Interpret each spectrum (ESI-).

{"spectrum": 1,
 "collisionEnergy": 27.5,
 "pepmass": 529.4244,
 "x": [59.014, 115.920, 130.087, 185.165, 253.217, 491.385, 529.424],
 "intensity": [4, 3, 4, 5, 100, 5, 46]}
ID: Not annotated.

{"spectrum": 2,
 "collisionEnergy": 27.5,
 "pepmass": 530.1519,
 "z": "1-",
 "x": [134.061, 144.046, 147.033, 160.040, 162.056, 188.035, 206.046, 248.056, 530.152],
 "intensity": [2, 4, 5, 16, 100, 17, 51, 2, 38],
 "label": ["", "", "", "C9H6NO2-", "C9H8NO2-", "C10H6NO3-", "C10H8NO4-", "", "precursor"]}
ID: C22H28NO14-; most likely C22H29NO14 as [M-H]-. No structure assigned.

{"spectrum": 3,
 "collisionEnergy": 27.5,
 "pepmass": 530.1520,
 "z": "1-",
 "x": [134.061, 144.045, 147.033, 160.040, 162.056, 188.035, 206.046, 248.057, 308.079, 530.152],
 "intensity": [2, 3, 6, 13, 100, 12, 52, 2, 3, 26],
 "label": ["", "", "", "C9H6NO2-", "C9H8NO2-", "C10H6NO3-", "C10H8NO4-", "", "", "precursor"]}
ID: C22H28NO14-; most likely C22H29NO14 as [M-H]-. No structure assigned.

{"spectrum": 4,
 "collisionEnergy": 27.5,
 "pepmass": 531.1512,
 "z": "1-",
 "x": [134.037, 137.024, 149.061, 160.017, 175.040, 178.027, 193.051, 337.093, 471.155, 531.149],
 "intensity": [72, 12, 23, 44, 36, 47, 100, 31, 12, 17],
 "label": ["C8H6O2-•", "C7H5O3-", "C9H9O2-", "", "C10H7O3-", "C9H6O4-•", "C10H9O4-", "C16H17O8- (loss of C10H10O4)", "", "precursor"]}
ID: Ion formula C26H27O12-; adduct and structure open. Class: Cinnamic acids and derivatives.

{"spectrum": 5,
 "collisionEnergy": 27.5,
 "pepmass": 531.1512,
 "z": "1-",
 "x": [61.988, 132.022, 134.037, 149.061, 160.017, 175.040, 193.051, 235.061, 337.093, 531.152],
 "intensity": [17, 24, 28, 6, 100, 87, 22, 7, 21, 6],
 "label": ["", "", "C8H6O2-•", "C9H9O2-", "", "C10H7O3-", "C10H9O4-", "C12H11O5-", "C16H17O8- (loss of C10H10O4)", "precursor"]}
ID: Ion formula C26H27O12-; adduct and structure open.

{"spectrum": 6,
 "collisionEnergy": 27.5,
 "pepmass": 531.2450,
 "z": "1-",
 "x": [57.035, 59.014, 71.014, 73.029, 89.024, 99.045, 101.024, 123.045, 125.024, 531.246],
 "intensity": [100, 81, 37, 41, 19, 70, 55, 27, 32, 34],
 "label": ["C3H5O-", "C2H3O2-", "C3H3O2-", "C3H5O2-", "C3H5O3-", "C5H7O2-", "C4H5O3-", "C7H7O2-", "C6H5O3-", "precursor"]}
ID: Ion formula C25H39O12-; adduct and structure open.

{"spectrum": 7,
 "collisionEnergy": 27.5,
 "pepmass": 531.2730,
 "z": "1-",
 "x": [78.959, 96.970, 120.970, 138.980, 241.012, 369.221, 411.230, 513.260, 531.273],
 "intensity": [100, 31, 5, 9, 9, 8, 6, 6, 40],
 "label": ["O3P-", "H2O4P-", "C2H2O4P-", "C2H4O5P-", "C6H10O8P-", "C20H34O4P- (loss of C6H10O5)", "C22H36O5P- (loss of C4H8O4)", "C26H42O8P- (loss of H2O)", "precursor"]}
ID: C26H44O9P-; most likely C26H45O9P as [M-H]-. No structure assigned.
Chance of each structure for C26H45O9P [M-H]-: CC(C)=CCCC(C)=CCCC(C)=CCCC(C)=CCOP(=O)(O)OC1OC(CO)C(O)C(O)C1O (in silico) 0.20; none of these 0.80

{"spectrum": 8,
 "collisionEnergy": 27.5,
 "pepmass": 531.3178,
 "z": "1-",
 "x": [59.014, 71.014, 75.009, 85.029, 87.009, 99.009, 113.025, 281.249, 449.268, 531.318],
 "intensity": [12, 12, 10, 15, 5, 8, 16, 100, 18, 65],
 "label": ["C2H3O2-", "C3H3O2-", "C2H3O3-", "C4H5O2-", "C3H3O3-", "C4H3O3-", "C5H5O3-", "C18H33O2-", "", "precursor"]}
ID: C27H47O10-; most likely C27H48O10 as [M-H]-. No structure assigned.
Chance of each structure for C27H48O10 [M-H]-: CCCCCCCCC=CCCCCCCCC(=O)OCC(O)COC1OC(C(=O)O)C(O)C(O)C1O (in silico) 0.08; CCCCCCCCC=CCCCCCCCC(=O)OCC(CO)OC1OC(C(=O)O)C(O)C(O)C1O (in silico) 0.05; CCCCCCCCC=CCCCCCCCC(=O)OC(CO)COC1OC(C(=O)O)C(O)C(O)C1O (in silico) 0.04; none of these 0.83

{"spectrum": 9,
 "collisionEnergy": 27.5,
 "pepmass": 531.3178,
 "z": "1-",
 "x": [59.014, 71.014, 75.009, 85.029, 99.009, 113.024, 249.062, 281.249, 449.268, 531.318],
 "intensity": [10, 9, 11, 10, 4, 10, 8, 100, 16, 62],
 "label": ["C2H3O2-", "C3H3O2-", "C2H3O3-", "C4H5O2-", "C4H3O3-", "C5H5O3-", "C9H13O8-", "C18H33O2-", "", "precursor"]}
ID: C27H47O10-; most likely C27H48O10 as [M-H]-. No structure assigned.
Chance of each structure for C27H48O10 [M-H]-: CCCCCCCCC=CCCCCCCCC(=O)OCC(O)COC1OC(C(=O)O)C(O)C(O)C1O (in silico) 0.08; CCCCCCCCC=CCCCCCCCC(=O)OCC(CO)OC1OC(C(=O)O)C(O)C(O)C1O (in silico) 0.05; CCCCCCCCC=CCCCCCCCC(=O)OC(CO)COC1OC(C(=O)O)C(O)C(O)C1O (in silico) 0.04; none of these 0.83

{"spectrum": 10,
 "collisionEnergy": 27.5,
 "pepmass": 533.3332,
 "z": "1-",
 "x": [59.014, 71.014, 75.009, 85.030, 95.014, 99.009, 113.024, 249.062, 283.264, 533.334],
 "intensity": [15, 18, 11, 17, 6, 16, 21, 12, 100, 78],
 "label": ["C2H3O2-", "C3H3O2-", "C2H3O3-", "C4H5O2-", "C5H3O2-", "C4H3O3-", "C5H5O3-", "C9H13O8-", "C18H35O2-", "precursor"]}
ID: Ion formula C27H49O10-; adduct and structure open.

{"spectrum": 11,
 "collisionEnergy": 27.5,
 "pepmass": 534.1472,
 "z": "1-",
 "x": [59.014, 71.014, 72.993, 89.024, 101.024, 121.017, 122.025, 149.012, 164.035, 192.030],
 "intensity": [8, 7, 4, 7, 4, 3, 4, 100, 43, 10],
 "label": ["C2H3O2-", "C3H3O2-", "", "C3H5O3-", "C4H5O3-", "", "", "", "C8H6NO3-", "C9H6NO4-"]}
ID: C21H28NO15-; most likely C21H29NO15 as [M-H]-. No structure assigned.
Chance of each structure for C21H29NO15 [M-H]-: DIBOA dihexose, COc1ccc2c(c1)OC(OC1OC(CO)C(O)C(OC3OC(CO)C(O)C(O)C3O)C1O)C(=O)N2O 0.06; COc1ccc2c(c1)OC(OC1OC(COC3OC(CO)C(O)C(O)C3O)C(O)C(O)C1O)C(=O)N2O (in silico) 0.04; COc1ccc2c(c1)OC(OC1OC(CO)C(O)C(O)C1O)C(=O)N2OC1OC(CO)C(O)C(O)C1O 0.03; DIMBOA + O-Hex-Hex, COc1ccc2c(c1)OC(OC1OC(CO)C(O)C(O)C1OC1OC(CO)C(O)C(O)C1O)C(=O)N2O (in silico) 0.03; none of these 0.84

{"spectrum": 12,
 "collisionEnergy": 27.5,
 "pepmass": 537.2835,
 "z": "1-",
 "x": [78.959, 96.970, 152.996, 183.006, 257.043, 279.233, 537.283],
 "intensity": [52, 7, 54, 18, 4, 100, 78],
 "label": ["O3P-", "H2O4P-", "C3H6O5P-", "C4H8O6P-", "C7H14O8P-", "C18H31O2-", "precursor"]}
ID: C25H46O10P-; most likely C25H47O10P as [M-H]-. No structure assigned.

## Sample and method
Source given for the study: Zea mays
MS platform: Q Exactive
Study: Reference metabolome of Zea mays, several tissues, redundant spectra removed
